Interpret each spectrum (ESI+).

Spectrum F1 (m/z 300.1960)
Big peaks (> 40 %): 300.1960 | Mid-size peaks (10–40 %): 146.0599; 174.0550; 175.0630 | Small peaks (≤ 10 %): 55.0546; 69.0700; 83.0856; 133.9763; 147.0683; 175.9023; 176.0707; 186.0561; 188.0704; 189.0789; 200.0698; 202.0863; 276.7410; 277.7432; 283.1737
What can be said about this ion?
Ion C19H26NO2+, likely [M+H]+ of C19H25NO2; structure open. Likely class: Quinolines and derivatives. Confidence 0.93. RT = 7.1 min

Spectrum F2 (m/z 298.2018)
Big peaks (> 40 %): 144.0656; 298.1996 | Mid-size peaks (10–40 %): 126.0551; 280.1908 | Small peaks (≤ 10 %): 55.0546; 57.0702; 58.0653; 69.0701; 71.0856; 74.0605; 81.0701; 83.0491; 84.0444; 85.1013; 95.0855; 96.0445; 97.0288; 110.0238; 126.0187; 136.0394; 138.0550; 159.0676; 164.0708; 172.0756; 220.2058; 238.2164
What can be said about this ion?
Composition C16H28NO4+; not identified further. Confidence 1.00. RT = 7.1 min.
Candidates for C16H27NO4 [M+H]+, with the chance of each: CCCCCCCCCC(=O)C1=C(O)C(CCO)NC1=O: 0.16; 3-oxo-C12 homoserine lactone, CCCCCCCCCC(=O)CC(=O)NC1CCOC1=O: 0.05; none of these: 0.79

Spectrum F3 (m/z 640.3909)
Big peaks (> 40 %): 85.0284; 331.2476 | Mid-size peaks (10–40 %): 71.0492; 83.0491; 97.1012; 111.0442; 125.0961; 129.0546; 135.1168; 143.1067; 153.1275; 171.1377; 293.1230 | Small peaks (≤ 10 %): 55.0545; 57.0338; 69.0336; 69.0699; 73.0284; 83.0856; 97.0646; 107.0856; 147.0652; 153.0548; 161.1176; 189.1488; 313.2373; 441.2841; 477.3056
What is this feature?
Ion C30H58NO13+, likely [M+NH4]+ of C30H54O13; structure open. Confidence 1.00. RT = 7.0 min.
Candidates for C30H54O13 [M+NH4]+, with the chance of each: CCCCCCCC(CC(=O)OC(CCCCC)CC(=O)O)OC1OC(C)C(O)C(O)C1OC1OC(C)C(O)C(O)C1O: 0.10; CCCCCCCC(CC(=O)O)OC(=O)CC(CCCCC)OC1OC(C)C(O)C(O)C1OC1OC(C)C(O)C(O)C1O: 0.06; none of these: 0.84

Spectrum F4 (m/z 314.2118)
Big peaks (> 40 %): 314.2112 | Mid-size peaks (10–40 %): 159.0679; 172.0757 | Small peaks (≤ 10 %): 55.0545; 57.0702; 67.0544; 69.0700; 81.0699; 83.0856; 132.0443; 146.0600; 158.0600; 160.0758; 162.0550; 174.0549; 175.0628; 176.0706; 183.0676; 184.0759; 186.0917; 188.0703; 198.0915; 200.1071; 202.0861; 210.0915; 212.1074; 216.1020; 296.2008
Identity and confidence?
Ion C20H28NO2+, likely [M+H]+ of C20H27NO2; structure open. Likely class: Quinolines and derivatives. Confidence 0.87. RT = 7.0 min.
Candidates for C20H27NO2 [M+H]+, with the chance of each: 1-hydroxy-2-[(Z)-undec-4-enyl]quinolin-4-one, CCCCCCC=CCCCc1cc(=O)c2ccccc2n1O: 0.45; none of these: 0.55

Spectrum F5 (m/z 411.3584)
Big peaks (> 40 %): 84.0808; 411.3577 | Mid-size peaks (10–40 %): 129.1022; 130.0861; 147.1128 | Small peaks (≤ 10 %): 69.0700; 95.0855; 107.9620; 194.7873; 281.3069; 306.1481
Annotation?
Ion C24H47N2O3+, likely [M+H]+ of C24H46N2O3; structure open. Likely class: Carboxylic acids and derivatives. Confidence 1.00. RT = 7.1 min

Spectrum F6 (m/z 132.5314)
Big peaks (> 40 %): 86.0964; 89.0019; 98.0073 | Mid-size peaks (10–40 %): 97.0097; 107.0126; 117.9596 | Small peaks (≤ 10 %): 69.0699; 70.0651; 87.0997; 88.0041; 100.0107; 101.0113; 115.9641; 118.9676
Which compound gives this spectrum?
Unknown. RT = 7.1 min

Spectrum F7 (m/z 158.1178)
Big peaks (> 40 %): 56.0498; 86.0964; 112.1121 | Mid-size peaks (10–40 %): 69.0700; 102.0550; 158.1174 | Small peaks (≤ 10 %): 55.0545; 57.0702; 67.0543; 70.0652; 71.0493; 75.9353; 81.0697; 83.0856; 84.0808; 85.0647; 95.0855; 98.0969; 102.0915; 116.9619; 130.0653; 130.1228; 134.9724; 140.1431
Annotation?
Ion C8H16NO2+, likely [M+H]+ of C8H15NO2; structure open. Likely class: Carboxylic acids and derivatives. Confidence 0.80. RT = 7.2 min

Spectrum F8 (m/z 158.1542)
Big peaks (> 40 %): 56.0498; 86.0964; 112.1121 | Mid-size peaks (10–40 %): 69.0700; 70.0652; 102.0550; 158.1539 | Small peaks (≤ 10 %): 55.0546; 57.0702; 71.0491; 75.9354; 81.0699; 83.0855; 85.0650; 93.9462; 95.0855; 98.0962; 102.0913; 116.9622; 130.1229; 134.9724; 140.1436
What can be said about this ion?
Ion C9H20NO+, likely [M+H]+ of C9H19NO; structure open. Confidence 0.98. RT = 7.1 min

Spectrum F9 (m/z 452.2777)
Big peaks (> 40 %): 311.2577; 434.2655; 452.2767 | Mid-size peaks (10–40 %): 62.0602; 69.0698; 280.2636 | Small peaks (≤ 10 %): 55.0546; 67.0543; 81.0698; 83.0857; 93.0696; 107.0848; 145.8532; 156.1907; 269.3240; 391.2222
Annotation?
Lipid: LPE 16:1 (C21H42NO7P, [M+H]+). RT = 7.1 min

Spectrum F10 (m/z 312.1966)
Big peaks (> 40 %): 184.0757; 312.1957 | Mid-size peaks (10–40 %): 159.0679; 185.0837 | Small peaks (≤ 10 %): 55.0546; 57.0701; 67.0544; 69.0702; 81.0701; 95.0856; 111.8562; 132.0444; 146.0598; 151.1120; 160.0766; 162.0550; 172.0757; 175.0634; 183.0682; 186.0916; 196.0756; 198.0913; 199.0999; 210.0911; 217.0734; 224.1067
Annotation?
Level 4: C20H25NO2 | [M+H]+. RT = 7.0 min

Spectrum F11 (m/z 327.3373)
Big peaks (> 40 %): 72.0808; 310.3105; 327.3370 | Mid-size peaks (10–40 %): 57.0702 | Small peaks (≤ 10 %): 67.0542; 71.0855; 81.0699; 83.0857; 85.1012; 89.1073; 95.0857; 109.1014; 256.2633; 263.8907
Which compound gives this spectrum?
palmitoylputrescine, C20H42N2O, [M+H]+, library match (level 2). SMILES CCCCCCCCCCCCCCCC(=O)NCCCCN Chain isomers are possible. Compound class: Lipids and lipid-like molecules / Fatty Acyls. RT = 7.1 min

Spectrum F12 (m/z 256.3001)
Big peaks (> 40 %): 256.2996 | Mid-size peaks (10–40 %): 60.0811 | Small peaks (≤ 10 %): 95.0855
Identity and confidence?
Composition C17H38N+; not identified further. Likely class: Organonitrogen compounds. Confidence 1.00. RT = 7.0 min

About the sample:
Organism: Pseudomonas aeruginosa
Instrument: Q Exactive
Material: culture
Strain: isolate VVP3
Health: cystic fibrosis clinical isolate
Extract: ethanol
Medium: Lysogeny Broth (LB)
Dataset: P aeruginosa specialized metabolome
